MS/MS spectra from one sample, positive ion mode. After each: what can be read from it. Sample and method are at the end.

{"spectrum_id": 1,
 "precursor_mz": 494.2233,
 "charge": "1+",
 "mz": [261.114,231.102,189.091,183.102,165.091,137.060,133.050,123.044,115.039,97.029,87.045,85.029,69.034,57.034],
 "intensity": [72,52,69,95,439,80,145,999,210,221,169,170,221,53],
 "ann": ["","C14H15O3+","C12H13O2+","C10H15O3+","C10H13O2+","C8H9O2+","C5H9O4+","C7H7O2+","C5H7O3+","C5H5O2+","C4H7O2+","C4H5O2+","C4H5O+","C3H5O+"]}
Ion C21H36NO12+, likely [M+NH4]+ of C21H32O12; structure open. Energy setting: 27.5.

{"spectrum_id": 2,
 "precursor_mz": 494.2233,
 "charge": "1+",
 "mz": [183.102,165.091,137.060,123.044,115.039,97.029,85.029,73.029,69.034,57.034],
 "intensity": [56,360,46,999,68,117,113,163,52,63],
 "ann": ["C10H15O3+","C10H13O2+","C8H9O2+","C7H7O2+","C5H7O3+","C5H5O2+","C4H5O2+","C3H5O2+","C4H5O+","C3H5O+"]}
Ion C21H36NO12+, likely [M+NH4]+ of C21H32O12; structure open. Energy setting: 27.5.

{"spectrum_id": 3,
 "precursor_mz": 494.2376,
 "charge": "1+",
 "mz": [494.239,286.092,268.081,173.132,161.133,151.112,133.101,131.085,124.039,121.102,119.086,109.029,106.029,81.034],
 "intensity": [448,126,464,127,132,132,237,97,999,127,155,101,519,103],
 "ann": ["C25H36NO9+ (precursor)","C12H16NO7+","C12H14NO6+","C13H17+","C12H17+","C10H15O+","C10H13+","C10H11+","C6H6NO2+","C9H13+","C9H11+","C6H5O2+","C6H4NO+","C5H5O+"]}
Ion formula C25H36NO9+; adduct and structure open. Energy setting: 27.5.

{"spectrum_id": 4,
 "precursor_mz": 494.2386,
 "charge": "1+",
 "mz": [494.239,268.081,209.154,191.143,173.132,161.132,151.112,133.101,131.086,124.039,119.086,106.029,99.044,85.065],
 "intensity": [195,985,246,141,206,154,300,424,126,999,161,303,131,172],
 "ann": ["C25H36NO9+ (precursor)","C12H14NO6+","C13H21O2+","C13H19O+","C13H17+","C12H17+","C10H15O+","C10H13+","C10H11+","C6H6NO2+","C9H11+","C6H4NO+","C5H7O2+","C5H9O+"]}
Ion formula C25H36NO9+; adduct and structure open. Energy setting: 27.5.

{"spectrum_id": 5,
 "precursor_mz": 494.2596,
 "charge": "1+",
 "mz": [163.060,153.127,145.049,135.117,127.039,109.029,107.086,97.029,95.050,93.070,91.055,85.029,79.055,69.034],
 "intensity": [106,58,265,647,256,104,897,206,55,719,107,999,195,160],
 "ann": ["C6H11O5+","C10H17O+","C6H9O4+","C10H15+","C6H7O3+","C6H5O2+","C8H11+","C5H5O2+","C6H7O+","C7H9+","C7H7+","C4H5O2+","C6H7+","C4H5O+"]}
Ion C22H40NO11+, likely [M+NH4]+ of C22H36O11; structure open. Likely class: Prenol lipids. Energy setting: 27.5.

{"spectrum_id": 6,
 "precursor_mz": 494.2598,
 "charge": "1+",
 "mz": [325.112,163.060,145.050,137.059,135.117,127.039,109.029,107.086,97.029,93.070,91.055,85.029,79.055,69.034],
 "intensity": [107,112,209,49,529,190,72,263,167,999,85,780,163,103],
 "ann": ["","C6H11O5+","C6H9O4+","C8H9O2+","C10H15+","C6H7O3+","C6H5O2+","C8H11+","C5H5O2+","C7H9+","C7H7+","C4H5O2+","C6H7+","C4H5O+"]}
Ion C22H40NO11+, likely [M+NH4]+ of C22H36O11; structure open. Likely class: Prenol lipids. Energy setting: 27.5.

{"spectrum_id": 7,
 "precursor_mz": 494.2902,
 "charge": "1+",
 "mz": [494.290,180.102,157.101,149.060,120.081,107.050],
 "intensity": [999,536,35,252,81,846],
 "ann": ["C30H40NO5+ (precursor)","C10H14NO2+","C12H13+","C9H9O2+","C8H10N+","C7H7O+"]}
Tentative composition C30H40NO5+. Energy setting: 27.5.

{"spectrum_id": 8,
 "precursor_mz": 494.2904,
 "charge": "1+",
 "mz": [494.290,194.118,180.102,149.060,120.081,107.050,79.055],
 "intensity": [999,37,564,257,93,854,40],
 "ann": ["C30H40NO5+ (precursor)","C11H16NO2+","C10H14NO2+","C9H9O2+","C8H10N+","C7H7O+","C6H7+"]}
Tentative composition C30H40NO5+. Energy setting: 27.5.

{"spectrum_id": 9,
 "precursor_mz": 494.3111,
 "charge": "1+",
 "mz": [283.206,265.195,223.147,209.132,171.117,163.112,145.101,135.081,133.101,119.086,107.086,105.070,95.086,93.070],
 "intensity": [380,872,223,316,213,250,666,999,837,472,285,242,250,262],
 "ann": ["C20H27O+","C20H25+","","C16H17+","C13H15+","C11H15O+","C11H13+","C9H11O+","C10H13+","C9H11+","C8H11+","C8H9+","C7H11+","C7H9+"]}
Tentative composition C27H44NO7+. Energy setting: 27.5.

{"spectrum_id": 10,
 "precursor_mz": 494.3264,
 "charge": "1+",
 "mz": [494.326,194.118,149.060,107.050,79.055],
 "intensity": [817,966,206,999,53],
 "ann": ["C31H44NO4+ (precursor)","C11H16NO2+","C9H9O2+","C7H7O+","C6H7+"]}
Tentative composition C31H44NO4+. Energy setting: 27.5.

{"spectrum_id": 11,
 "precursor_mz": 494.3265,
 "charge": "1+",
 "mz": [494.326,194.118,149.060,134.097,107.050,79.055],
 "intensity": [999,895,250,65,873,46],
 "ann": ["C31H44NO4+ (precursor)","C11H16NO2+","C9H9O2+","C9H12N+","C7H7O+","C6H7+"]}
Tentative composition C31H44NO4+. Energy setting: 27.5.

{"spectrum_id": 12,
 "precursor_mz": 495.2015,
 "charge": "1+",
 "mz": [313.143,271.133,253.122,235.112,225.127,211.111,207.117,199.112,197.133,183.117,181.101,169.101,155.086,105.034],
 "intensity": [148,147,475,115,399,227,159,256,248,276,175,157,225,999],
 "ann": ["C19H21O4+","C17H19O3+","C17H17O2+","C17H15O+","C16H17O+","C15H15O+","C16H15+","C14H15O+","C15H17+","C14H15+","C14H13+","C13H13+","C12H11+","C7H5O+"]}
Ion formula C28H31O8+; adduct and structure open. Energy setting: 27.5.

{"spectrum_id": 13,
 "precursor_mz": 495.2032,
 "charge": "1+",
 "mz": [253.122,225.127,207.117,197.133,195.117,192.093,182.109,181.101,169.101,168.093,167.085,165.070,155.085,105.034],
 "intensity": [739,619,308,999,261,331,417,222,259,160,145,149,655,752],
 "ann": ["C17H17O2+","C16H17O+","C16H15+","C15H17+","C15H15+","C15H12+•","C14H14+•","C14H13+","C13H13+","C13H12+•","C13H11+","C13H9+","C12H11+","C7H5O+"]}
Ion formula C28H31O8+; adduct and structure open. Energy setting: 27.5.

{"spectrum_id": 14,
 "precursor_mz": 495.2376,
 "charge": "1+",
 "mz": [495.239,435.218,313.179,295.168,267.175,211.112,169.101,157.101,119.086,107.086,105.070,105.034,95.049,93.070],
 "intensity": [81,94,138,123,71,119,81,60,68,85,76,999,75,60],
 "ann": ["C29H35O7+ (precursor)","","C20H25O3+","","C19H23O+","C15H15O+","C13H13+","C12H13+","C9H11+","C8H11+","C8H9+","C7H5O+","C6H7O+","C7H9+"]}
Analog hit: 10-Deacetylbaccatin III | CC(=O)OC12COC1CC(O)C1(C)C(=O)C(O)C3=C(C)C(O)CC(O)(C(OC(=O)c4ccccc4)C21)C3(C)C | [M+H-H2O]+ | delta -31.9898 | -O2. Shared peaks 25, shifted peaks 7. Ion formula C29H35O7+. Treat the relationship as a lead only. Energy setting: 27.5.

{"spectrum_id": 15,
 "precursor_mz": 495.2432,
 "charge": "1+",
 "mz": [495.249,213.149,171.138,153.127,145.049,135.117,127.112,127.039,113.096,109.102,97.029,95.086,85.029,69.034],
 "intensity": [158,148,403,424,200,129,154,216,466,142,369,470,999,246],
 "ann": ["C22H39O12+ (precursor)","C12H21O3+","C10H19O2+","C10H17O+","C6H9O4+","C10H15+","C8H15O+","C6H7O3+","C7H13O+","C8H13+","C5H5O2+","C7H11+","C4H5O2+","C4H5O+"]}
Ion formula C22H39O12+; adduct and structure open. Energy setting: 27.5.

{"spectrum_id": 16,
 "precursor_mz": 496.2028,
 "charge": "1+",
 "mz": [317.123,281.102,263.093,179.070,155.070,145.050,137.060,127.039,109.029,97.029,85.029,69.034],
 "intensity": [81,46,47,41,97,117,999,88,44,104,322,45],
 "ann": ["C14H21O8+","","","C10H11O3+","C8H11O3+","C6H9O4+","C8H9O2+","C6H7O3+","C6H5O2+","C5H5O2+","C4H5O2+","C4H5O+"]}
Ion C20H34NO13+, likely [M+NH4]+ of C20H30O13; structure open. Likely class: Organooxygen compounds. Energy setting: 27.5.

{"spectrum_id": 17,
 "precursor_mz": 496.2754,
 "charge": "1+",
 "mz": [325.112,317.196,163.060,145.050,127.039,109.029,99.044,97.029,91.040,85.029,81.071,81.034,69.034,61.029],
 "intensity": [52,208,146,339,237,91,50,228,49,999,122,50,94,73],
 "ann": ["C12H21O10+","C16H29O6+","C6H11O5+","C6H9O4+","C6H7O3+","C6H5O2+","C5H7O2+","C5H5O2+","C3H7O3+","C4H5O2+","C6H9+","C5H5O+","C4H5O+","C2H5O2+"]}
Ion C22H42NO11+, likely [M+NH4]+ of C22H38O11; structure open. Energy setting: 27.5.

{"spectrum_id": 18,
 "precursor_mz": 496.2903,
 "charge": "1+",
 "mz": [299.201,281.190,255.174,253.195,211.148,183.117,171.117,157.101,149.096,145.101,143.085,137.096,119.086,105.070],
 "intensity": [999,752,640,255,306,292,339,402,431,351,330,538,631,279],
 "ann": ["C20H27O2+","","C18H23O+","C19H25+","C16H19+","C14H15+","C13H15+","C12H13+","C10H13O+","C11H13+","C11H11+","C9H13O+","C9H11+","C8H9+"]}
Ion C26H42NO8+, likely [M+NH4]+ of C26H38O8; structure open. Energy setting: 27.5.

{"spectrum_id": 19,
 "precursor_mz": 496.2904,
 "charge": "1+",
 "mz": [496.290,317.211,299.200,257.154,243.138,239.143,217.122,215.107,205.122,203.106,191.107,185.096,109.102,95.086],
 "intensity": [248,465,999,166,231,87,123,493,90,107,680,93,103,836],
 "ann": ["C26H42NO8+ (precursor)","C20H29O3+","C20H27O2+","C17H21O2+","C16H19O2+","C17H19O+","C14H17O2+","C14H15O2+","C13H17O2+","C13H15O2+","C12H15O2+","C13H13O+","C8H13+","C7H11+"]}
Ion C26H42NO8+, likely [M+NH4]+ of C26H38O8; structure open. Energy setting: 27.5.

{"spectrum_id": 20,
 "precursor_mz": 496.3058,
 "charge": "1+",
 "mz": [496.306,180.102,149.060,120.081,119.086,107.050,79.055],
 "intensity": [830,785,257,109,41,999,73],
 "ann": ["C30H42NO5+ (precursor)","C10H14NO2+","C9H9O2+","C8H10N+","C9H11+","C7H7O+","C6H7+"]}
Tentative composition C30H42NO5+. Energy setting: 27.5.

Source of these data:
Study organism: Taxus wallichiana var. chinensis
Acquired on: Q Exactive
Study: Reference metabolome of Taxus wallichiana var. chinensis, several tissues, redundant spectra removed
